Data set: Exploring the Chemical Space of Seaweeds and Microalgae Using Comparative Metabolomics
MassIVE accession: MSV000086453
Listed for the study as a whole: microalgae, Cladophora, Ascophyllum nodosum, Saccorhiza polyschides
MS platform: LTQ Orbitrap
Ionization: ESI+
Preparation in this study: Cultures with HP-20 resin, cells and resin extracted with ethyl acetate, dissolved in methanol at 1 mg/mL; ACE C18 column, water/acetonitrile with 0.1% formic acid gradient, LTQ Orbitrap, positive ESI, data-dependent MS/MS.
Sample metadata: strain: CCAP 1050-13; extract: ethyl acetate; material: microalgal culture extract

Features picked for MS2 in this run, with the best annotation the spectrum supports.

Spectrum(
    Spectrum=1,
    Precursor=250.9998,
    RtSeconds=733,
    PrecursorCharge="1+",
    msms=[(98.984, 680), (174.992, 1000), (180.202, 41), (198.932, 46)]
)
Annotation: Ion formula C6H14Cl2O4P+; adduct and structure open. May be an in-source fragment. (p = 0.97)

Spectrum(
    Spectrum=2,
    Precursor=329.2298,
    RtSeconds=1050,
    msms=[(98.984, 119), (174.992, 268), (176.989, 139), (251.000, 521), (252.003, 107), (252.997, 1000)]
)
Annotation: No annotation.

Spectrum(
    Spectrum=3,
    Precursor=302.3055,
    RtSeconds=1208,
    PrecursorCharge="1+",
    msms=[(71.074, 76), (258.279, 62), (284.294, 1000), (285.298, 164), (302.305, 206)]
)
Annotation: Ion formula C18H40NO2+; adduct and structure open. (p = 1.00).
Peak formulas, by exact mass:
- 258.279 C16H36NO+ loss of C2H4O
- 284.294 C18H38NO+ loss of H2O
- 302.305 precursor

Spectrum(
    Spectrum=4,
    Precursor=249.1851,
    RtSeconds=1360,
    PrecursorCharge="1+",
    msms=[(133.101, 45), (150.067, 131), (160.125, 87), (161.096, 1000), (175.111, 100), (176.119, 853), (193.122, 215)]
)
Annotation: Ion formula C16H25O2+; adduct and structure open. (p = 0.96).
Peak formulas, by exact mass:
- 133.101 C10H13+
- 150.067 C9H10O2+•
- 161.096 C11H13O+ loss of C5H12O
- 175.111 C12H15O+ loss of C4H10O
- 176.119 C12H16O+•
- 193.122 C12H17O2+ loss of C4H8

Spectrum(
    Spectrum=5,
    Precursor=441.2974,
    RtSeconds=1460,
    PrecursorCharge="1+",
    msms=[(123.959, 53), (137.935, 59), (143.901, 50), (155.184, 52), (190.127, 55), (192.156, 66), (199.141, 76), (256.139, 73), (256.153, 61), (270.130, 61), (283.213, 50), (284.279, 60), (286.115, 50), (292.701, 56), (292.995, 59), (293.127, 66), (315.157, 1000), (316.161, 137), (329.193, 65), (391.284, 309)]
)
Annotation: C26H42NaO4+; most likely C26H42O4 as [M+Na]+. No structure assigned. Class: Benzene and substituted derivatives. Another ion of the same compound would help confirm this. (p = 0.91).
Peak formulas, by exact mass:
- 315.157 C17H24NaO4+
- 391.284 C24H39O4+ loss of C2H3Na

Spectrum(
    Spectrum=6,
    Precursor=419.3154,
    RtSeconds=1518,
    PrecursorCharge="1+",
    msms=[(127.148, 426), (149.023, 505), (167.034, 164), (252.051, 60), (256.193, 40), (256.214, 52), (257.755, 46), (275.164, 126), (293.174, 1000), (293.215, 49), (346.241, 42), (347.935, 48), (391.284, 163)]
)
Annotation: C26H43O4+; most likely C26H42O4 as [M+H]+. No structure assigned. Class: Benzene and substituted derivatives. (p = 0.95).
Ranked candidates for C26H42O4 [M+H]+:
- Diisononyl phthalate, CC(C)CCCCCCOC(=O)c1ccccc1C(=O)OCCCCCCC(C)C: 25%
- Bis(3,5,5-trimethylhexyl) phthalate, CC(CCOC(=O)c1ccccc1C(=O)OCCC(C)CC(C)(C)C)CC(C)(C)C: 11%
- bis(3,5,5-trimethylhexyl) benzene-1,4-dicarboxylate, CC(CCOC(=O)c1ccc(C(=O)OCCC(C)CC(C)(C)C)cc1)CC(C)(C)C: 9%
- Di(2,6-dimethyl-4-heptyl) phthalate, CC(C)CC(CC(C)C)OC(=O)c1ccccc1C(=O)OC(CC(C)C)CC(C)C: 4%
- not listed: 51%
Peak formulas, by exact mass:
- 127.148 C9H19+
- 149.023 C8H5O3+
- 167.034 C8H7O4+
- 275.164 C17H23O3+
- 293.174 C17H25O4+
- 391.284 C24H39O4+ loss of C2H4

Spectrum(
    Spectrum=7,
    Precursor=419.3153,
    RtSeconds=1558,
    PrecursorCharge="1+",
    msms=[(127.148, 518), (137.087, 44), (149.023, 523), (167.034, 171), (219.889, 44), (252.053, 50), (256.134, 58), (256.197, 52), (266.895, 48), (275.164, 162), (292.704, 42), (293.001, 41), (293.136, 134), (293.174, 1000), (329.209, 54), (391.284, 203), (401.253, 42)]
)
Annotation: C26H43O4+; most likely C26H42O4 as [M+H]+. No structure assigned. Class: Benzene and substituted derivatives. (p = 0.93).
Ranked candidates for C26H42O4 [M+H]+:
- Diisononyl phthalate, CC(C)CCCCCCOC(=O)c1ccccc1C(=O)OCCCCCCC(C)C: 25%
- Bis(3,5,5-trimethylhexyl) phthalate, CC(CCOC(=O)c1ccccc1C(=O)OCCC(C)CC(C)(C)C)CC(C)(C)C: 11%
- bis(3,5,5-trimethylhexyl) benzene-1,4-dicarboxylate, CC(CCOC(=O)c1ccc(C(=O)OCCC(C)CC(C)(C)C)cc1)CC(C)(C)C: 9%
- Di(2,6-dimethyl-4-heptyl) phthalate, CC(C)CC(CC(C)C)OC(=O)c1ccccc1C(=O)OC(CC(C)C)CC(C)C: 4%
- not listed: 51%
Peak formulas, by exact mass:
- 127.148 C9H19+
- 149.023 C8H5O3+
- 167.034 C8H7O4+
- 275.164 C17H23O3+
- 293.174 C17H25O4+
- 391.284 C24H39O4+ loss of C2H4

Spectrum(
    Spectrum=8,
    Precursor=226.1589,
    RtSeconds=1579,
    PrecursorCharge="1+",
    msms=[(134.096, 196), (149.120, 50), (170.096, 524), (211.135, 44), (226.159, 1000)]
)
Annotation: Ion formula C16H20N+; adduct and structure open. Class: Benzene and substituted derivatives. (p = 1.00).
Peak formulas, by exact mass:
- 134.096 C9H12N+ loss of C7H8
- 170.096 C12H12N+ loss of C4H8
- 226.159 precursor

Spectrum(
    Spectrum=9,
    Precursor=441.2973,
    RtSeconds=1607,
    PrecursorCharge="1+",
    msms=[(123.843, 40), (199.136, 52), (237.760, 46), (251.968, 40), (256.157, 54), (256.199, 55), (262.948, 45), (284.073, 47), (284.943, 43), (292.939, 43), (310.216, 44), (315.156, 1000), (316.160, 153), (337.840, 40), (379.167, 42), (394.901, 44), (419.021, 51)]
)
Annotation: C26H42NaO4+; most likely C26H42O4 as [M+Na]+. No structure assigned. Another ion of the same compound would help confirm this. (p = 0.91).
Peak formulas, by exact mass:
- 315.156 C17H24NaO4+

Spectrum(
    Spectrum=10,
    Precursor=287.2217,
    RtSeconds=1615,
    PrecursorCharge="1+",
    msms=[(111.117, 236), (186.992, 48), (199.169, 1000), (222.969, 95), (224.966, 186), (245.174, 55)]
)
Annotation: C16H31O4+; most likely C16H30O4 as [M+H]+. No structure assigned. (p = 1.00).
Ranked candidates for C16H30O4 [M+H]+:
- 2,2,4-Trimethyl-1,3-pentadienol diisobutyrate, CC(C)C(=O)OCC(C)(C)C(OC(=O)C(C)C)C(C)C: 19%
- CCCOC(=O)C(C)(C)CCC(C)(C)C(=O)OCCC (in silico): 4%
- dipropyl 2-(2-methylpropyl)-2-propan-2-ylpropanedioate, CCCOC(=O)C(CC(C)C)(C(=O)OCCC)C(C)C: 3%
- not listed: 74%
Peak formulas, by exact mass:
- 111.117 C8H15+
- 199.169 C12H23O2+ loss of C4H8O2
- 245.174 C13H25O4+ loss of C3H6

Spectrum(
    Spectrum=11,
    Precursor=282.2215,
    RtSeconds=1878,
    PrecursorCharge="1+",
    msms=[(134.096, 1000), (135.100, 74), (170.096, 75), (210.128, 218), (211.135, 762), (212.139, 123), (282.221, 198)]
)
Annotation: C20H28N+; most likely C20H27N as [M+H]+. No structure assigned. Class: Benzene and substituted derivatives. (p = 0.99).
Ranked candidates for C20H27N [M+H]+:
- N-phenyl-4-(2,4,4-trimethylpentan-2-yl)aniline, CC(C)(C)CC(C)(C)c1ccc(Nc2ccccc2)cc1: 32%
- DBDPA, CC(C)(C)c1ccc(Nc2ccc(C(C)(C)C)cc2)cc1: 4%
- not listed: 64%
Peak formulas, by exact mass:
- 134.096 C9H12N+
- 170.096 C12H12N+
- 210.128 C15H16N+ loss of C5H12
- 211.135 C15H17N+•
- 282.221 precursor
